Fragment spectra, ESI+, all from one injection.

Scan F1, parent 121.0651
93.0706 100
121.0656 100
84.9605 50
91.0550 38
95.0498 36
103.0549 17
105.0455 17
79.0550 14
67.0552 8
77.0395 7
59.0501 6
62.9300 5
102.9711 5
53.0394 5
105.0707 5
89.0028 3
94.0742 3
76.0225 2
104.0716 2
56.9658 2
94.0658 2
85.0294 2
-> Composition C8H9O+; not identified further. Estimated probability 1.00. Eluted at 9.4 min.
Peak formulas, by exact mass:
53.0394 C4H5+ (loss of C4H4O)
67.0552 C5H7+ (loss of C3H2O)
77.0395 C6H5+ (loss of C2H4O)
79.0550 C6H7+ (loss of C2H2O)
91.0550 C7H7+ (loss of CH2O)
93.0706 C7H9+ (loss of CO)
95.0498 C6H7O+ (loss of C2H2)
103.0549 C8H7+ (loss of H2O)
121.0656 C8H9O+ precursor

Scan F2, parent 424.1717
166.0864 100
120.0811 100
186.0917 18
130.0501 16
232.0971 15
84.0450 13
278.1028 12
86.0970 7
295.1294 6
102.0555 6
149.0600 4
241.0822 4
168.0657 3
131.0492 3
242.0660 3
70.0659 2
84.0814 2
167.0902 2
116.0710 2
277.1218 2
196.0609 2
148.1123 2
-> C19H26N3O8+; most likely C19H25N3O8 as [M+H]+. No structure assigned. Likely class: Carboxylic acids and derivatives. Estimated probability 1.00. Eluted at 9.5 min.
Candidates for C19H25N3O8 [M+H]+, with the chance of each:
NC(CCC(=O)NC(CCC(=O)NC(Cc1ccccc1)C(=O)O)C(=O)O)C(=O)O (in silico), p=17%
NC(CCC(=O)NC(CCC(=O)O)C(=O)NC(Cc1ccccc1)C(=O)O)C(=O)O (in silico), p=3%
not listed, p=80%
Peak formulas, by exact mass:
84.0450 C4H6NO+
86.0970 C5H12N+
102.0555 C4H8NO2+
120.0811 C8H10N+
130.0501 C5H8NO3+
149.0600 C9H9O2+
166.0864 C9H12NO2+
186.0917 C12H12NO+
232.0971 C13H14NO3+
241.0822 C10H13N2O5+
278.1028 C14H16NO5+
295.1294 C14H19N2O5+

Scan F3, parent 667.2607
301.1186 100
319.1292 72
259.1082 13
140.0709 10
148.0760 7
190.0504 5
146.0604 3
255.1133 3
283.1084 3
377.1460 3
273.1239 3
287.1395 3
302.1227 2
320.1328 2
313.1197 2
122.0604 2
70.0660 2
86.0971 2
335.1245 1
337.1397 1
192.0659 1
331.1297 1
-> No annotation. Eluted at 9.6 min.

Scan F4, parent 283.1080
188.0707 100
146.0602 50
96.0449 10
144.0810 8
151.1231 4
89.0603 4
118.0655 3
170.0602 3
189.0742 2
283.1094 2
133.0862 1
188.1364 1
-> Composition C16H15N2O3+; not identified further. Estimated probability 0.94. Eluted at 9.6 min.
Candidates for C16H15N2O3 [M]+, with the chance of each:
O=C(O)C(Cc1c[nH]c2ccccc12)[n+]1cccc(O)c1 (in silico), p=23%
not listed, p=77%
Peak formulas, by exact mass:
96.0449 C5H6NO+
144.0810 C10H10N+
146.0602 C9H8NO+
188.0707 C11H10NO2+ (loss of C5H5NO)
283.1094 C16H15N2O3+ precursor

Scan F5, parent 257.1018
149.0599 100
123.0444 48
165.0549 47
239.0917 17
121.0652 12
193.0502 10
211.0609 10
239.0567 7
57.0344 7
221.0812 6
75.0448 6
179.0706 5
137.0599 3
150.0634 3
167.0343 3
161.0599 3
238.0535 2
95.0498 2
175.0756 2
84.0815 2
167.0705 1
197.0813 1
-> C12H17O6+; most likely C12H16O6 as [M+H]+. No structure assigned. Estimated probability 0.86. Eluted at 9.6 min.
Peak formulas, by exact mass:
57.0344 C3H5O+
75.0448 C3H7O2+
121.0652 C8H9O+
123.0444 C7H7O2+
149.0599 C9H9O2+
165.0549 C9H9O3+ (loss of C3H8O3)
179.0706 C10H11O3+ (loss of C2H6O3)
193.0502 C10H9O4+ (loss of C2H8O2)
211.0609 C10H11O5+ (loss of C2H6O)
221.0812 C12H13O4+ (loss of 2 H2O)
239.0917 C12H15O5+ (loss of H2O)

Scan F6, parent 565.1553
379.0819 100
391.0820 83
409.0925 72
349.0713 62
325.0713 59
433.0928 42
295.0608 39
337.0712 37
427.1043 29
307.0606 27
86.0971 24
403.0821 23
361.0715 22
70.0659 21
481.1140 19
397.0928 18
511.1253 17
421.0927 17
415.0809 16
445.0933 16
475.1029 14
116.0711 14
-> Unassigned. Eluted at 9.6 min.

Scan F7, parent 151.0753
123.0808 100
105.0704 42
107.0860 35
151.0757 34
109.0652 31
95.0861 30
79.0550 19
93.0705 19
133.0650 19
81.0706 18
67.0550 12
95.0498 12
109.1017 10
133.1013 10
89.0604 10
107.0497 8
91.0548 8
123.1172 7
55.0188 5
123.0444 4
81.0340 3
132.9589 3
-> Composition C9H11O2+; not identified further. Estimated probability 1.00. Eluted at 9.5 min.
Peak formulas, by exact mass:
55.0188 C3H3O+ (loss of C6H8O)
67.0550 C5H7+ (loss of C4H4O2)
79.0550 C6H7+ (loss of C3H4O2)
81.0706 C6H9+ (loss of C3H2O2)
91.0548 C7H7+ (loss of C2H4O2)
93.0705 C7H9+ (loss of C2H2O2)
95.0498 C6H7O+ (loss of C3H4O)
95.0861 C7H11+ (loss of C2O2)
105.0704 C8H9+ (loss of CH2O2)
107.0497 C7H7O+ (loss of C2H4O)
107.0860 C8H11+ (loss of CO2)
109.0652 C7H9O+ (loss of C2H2O)
123.0808 C8H11O+ (loss of CO)
133.0650 C9H9O+ (loss of H2O)
151.0757 C9H11O2+ precursor

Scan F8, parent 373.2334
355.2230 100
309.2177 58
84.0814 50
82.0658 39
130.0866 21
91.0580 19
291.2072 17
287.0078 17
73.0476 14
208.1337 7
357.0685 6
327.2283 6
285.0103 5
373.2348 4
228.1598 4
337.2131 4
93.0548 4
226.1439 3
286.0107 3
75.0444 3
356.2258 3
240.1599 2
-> C18H33N2O6+; most likely C18H32N2O6 as [M+H]+. No structure assigned. Likely class: Carboxylic acids and derivatives. Estimated probability 0.91. Eluted at 9.6 min.
Peak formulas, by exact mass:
82.0658 C5H8N+
84.0814 C5H10N+
130.0866 C6H12NO2+
208.1337 C12H18NO2+
291.2072 C17H27N2O2+ (loss of CH6O4)
309.2177 C17H29N2O3+ (loss of CH2O2 + H2O)
327.2283 C17H31N2O4+ (loss of CH2O2)
355.2230 C18H31N2O5+ (loss of H2O)
373.2348 C18H33N2O6+ precursor

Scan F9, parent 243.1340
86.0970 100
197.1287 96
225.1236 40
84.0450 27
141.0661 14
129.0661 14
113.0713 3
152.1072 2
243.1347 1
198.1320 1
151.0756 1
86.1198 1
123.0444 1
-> Composition C11H19N2O4+; not identified further. Likely class: Carboxylic acids and derivatives. Estimated probability 1.00. Eluted at 9.5 min.
Peak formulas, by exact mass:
84.0450 C4H6NO+
86.0970 C5H12N+
129.0661 C5H9N2O2+
141.0661 C6H9N2O2+
197.1287 C10H17N2O2+ (loss of CH2O2)
225.1236 C11H17N2O3+ (loss of H2O)
243.1347 C11H19N2O4+ precursor

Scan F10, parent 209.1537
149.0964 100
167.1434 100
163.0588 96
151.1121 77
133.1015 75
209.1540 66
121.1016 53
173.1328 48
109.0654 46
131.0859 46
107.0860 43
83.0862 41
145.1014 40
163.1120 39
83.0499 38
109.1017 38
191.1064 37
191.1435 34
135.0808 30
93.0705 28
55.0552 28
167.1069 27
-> Composition C13H21O2+; not identified further. Estimated probability 1.00. Eluted at 9.6 min.
Peak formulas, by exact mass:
55.0552 C4H7+
83.0499 C5H7O+
83.0862 C6H11+
93.0705 C7H9+
107.0860 C8H11+
109.0654 C7H9O+
109.1017 C8H13+
121.1016 C9H13+ (loss of C4H8O2)
131.0859 C10H11+ (loss of C3H10O2)
133.1015 C10H13+ (loss of C3H8O2)
135.0808 C9H11O+ (loss of C4H10O)
145.1014 C11H13+ (loss of C2H8O2)
149.0964 C10H13O+ (loss of C3H8O)
151.1121 C10H15O+ (loss of C3H6O)
163.1120 C11H15O+ (loss of C2H6O)
167.1069 C10H15O2+ (loss of C3H6)
167.1434 C11H19O+ (loss of C2H2O)
173.1328 C13H17+ (loss of 2 H2O)
191.1435 C13H19O+ (loss of H2O)
209.1540 C13H21O2+ precursor

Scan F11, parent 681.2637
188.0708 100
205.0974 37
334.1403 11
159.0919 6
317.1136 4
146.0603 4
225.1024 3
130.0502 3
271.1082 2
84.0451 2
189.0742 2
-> No annotation. Eluted at 9.5 min.

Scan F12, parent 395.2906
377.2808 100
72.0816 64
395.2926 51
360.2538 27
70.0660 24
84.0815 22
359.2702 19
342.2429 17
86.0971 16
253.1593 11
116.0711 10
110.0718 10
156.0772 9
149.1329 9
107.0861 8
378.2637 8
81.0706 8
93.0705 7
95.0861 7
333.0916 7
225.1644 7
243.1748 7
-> C22H39N2O4+; most likely C22H38N2O4 as [M+H]+. No structure assigned. Estimated probability 0.91. Eluted at 9.5 min.
Peak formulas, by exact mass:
70.0660 C4H8N+
72.0816 C4H10N+
81.0706 C6H9+
84.0815 C5H10N+
86.0971 C5H12N+
93.0705 C7H9+
95.0861 C7H11+
107.0861 C8H11+
116.0711 C5H10NO2+
149.1329 C11H17+
342.2429 C22H32NO2+ (loss of 2 H2O + NH3)
359.2702 C22H35N2O2+ (loss of 2 H2O)
360.2538 C22H34NO3+ (loss of H2O + NH3)
377.2808 C22H37N2O3+ (loss of H2O)
378.2637 C22H36NO4+ (loss of NH3)
395.2926 C22H39N2O4+ precursor

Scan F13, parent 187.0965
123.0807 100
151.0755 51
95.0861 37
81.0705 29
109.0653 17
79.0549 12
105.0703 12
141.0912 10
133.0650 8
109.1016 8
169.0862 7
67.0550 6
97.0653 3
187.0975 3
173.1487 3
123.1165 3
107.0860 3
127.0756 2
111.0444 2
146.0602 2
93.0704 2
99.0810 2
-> C9H15O4+; most likely C9H14O4 as [M+H]+. No structure assigned. Estimated probability 0.81. Eluted at 9.5 min.
Peak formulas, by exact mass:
67.0550 C5H7+
79.0549 C6H7+
81.0705 C6H9+
95.0861 C7H11+ (loss of C2H4O4)
105.0703 C8H9+ (loss of CH6O4)
109.0653 C7H9O+ (loss of C2H6O3)
109.1016 C8H13+ (loss of CH2O4)
123.0807 C8H11O+ (loss of CH2O2 + H2O)
133.0650 C9H9O+ (loss of 3 H2O)
141.0912 C8H13O2+ (loss of CH2O2)
151.0755 C9H11O2+ (loss of 2 H2O)
169.0862 C9H13O3+ (loss of H2O)
187.0975 C9H15O4+ precursor

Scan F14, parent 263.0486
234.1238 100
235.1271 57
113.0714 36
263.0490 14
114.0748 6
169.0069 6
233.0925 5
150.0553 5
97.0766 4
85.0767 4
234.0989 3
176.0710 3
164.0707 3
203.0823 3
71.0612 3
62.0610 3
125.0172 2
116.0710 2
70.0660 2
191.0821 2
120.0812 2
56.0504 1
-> No confident match or formula. Eluted at 9.6 min.

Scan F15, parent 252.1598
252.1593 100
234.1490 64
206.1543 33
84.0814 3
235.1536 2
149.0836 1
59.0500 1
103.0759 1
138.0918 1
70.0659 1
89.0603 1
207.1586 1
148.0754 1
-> C14H22NO3+; most likely C14H21NO3 as [M+H]+. No structure assigned. Estimated probability 0.93. Eluted at 9.4 min.
Candidates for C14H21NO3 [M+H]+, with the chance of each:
CC(C)CC(NCCc1ccc(O)cc1)C(=O)O, p=10%
8-(5-hydroxy-6-methyl-2-pyridinyl)octanoic acid, Cc1nc(CCCCCCCC(=O)O)ccc1O, p=6%
2-[(2-hydroxy-2-phenylethyl)amino]-4-methylpentanoic acid, CC(C)CC(NCC(O)c1ccccc1)C(=O)O, p=5%
not listed, p=79%
Peak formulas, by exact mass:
206.1543 C13H20NO+ (loss of CH2O2)
234.1490 C14H20NO2+ (loss of H2O)
252.1593 C14H22NO3+ precursor

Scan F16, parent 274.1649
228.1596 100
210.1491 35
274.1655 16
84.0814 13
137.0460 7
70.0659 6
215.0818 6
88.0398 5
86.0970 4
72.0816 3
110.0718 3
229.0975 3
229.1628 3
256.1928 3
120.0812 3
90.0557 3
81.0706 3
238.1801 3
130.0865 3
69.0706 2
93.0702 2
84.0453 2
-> C13H24NO5+; most likely C13H23NO5 as [M+H]+. No structure assigned. Likely class: Carboxylic acids and derivatives. Estimated probability 0.97. Eluted at 9.4 min.
Peak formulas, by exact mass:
70.0659 C4H8N+
84.0814 C5H10N+
86.0970 C5H12N+
88.0398 C3H6NO2+
137.0460 C4H9O5+
210.1491 C12H20NO2+ (loss of CH2O2 + H2O)
228.1596 C12H22NO3+ (loss of CH2O2)
274.1655 C13H24NO5+ precursor

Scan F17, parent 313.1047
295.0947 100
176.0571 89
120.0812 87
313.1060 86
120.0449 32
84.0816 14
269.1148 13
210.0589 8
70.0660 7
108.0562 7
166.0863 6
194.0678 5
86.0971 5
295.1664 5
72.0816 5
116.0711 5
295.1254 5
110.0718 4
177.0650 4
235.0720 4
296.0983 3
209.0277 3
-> [M+H]+ of C14H12N6O3. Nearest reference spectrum Pteroic acid, N(Cc1cnc2[nH]c(N)nc(=O)c2n1)c1ccc(C(=O)O)cc1; the fit is partial, so an isomer is as likely. Belongs to Organoheterocyclic compounds > Pteridines and derivatives. Eluted at 9.4 min.
Peak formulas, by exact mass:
108.0562 C5H6N3+
120.0449 C7H6NO+
176.0571 C7H6N5O+
194.0678 C7H8N5O2+
269.1148 C13H13N6O+ (loss of CO2)
295.0947 C14H11N6O2+ (loss of H2O)
313.1060 C14H13N6O3+ precursor

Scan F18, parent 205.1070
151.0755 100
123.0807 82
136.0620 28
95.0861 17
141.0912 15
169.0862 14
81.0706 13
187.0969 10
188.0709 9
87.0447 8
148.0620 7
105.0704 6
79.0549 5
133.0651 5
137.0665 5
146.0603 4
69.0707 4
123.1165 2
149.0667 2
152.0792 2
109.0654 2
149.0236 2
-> C9H17O5+; most likely C9H16O5 as [M+H]+. No structure assigned. Estimated probability 0.98. Eluted at 9.5 min.
Peak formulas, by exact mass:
79.0549 C6H7+
81.0706 C6H9+
87.0447 C4H7O2+
95.0861 C7H11+
105.0704 C8H9+
123.0807 C8H11O+ (loss of CH6O4)
133.0651 C9H9O+ (loss of H8O4)
141.0912 C8H13O2+ (loss of CH2O2 + H2O)
151.0755 C9H11O2+ (loss of 3 H2O)
169.0862 C9H13O3+ (loss of 2 H2O)
187.0969 C9H15O4+ (loss of H2O)

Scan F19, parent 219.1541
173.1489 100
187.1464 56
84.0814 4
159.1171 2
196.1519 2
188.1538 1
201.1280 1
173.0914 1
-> Unassigned. Eluted at 9.5 min.

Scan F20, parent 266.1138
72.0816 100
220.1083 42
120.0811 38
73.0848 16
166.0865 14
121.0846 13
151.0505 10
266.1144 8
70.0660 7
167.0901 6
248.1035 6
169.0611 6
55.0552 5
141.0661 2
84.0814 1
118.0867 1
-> Composition C12H16N3O4+; not identified further. Likely class: Carboxylic acids and derivatives. Estimated probability 0.99. Eluted at 9.4 min.
Peak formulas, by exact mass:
55.0552 C4H7+
70.0660 C4H8N+
72.0816 C4H10N+
120.0811 C8H10N+
151.0505 C7H7N2O2+
166.0865 C9H12NO2+
169.0611 C7H9N2O3+ (loss of C5H7NO)
220.1083 C11H14N3O2+ (loss of CH2O2)
248.1035 C12H14N3O3+ (loss of H2O)
266.1144 C12H16N3O4+ precursor

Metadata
Organism or sample type: Mus musculus
Acquired on: Q-Exactive
Study design: Fecal samples of C57BL/6 mice exposed to cadmium or arsenic in drinking water for two weeks, with controls.
Preparation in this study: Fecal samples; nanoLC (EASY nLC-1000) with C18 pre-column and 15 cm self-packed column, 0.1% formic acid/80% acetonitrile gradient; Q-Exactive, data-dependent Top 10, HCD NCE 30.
Medium: drinking water
Time: 2 weeks exposure
Method: nanoLC Q-Exactive positive DDA
Material: feces
Strain: C57BL/6
Study: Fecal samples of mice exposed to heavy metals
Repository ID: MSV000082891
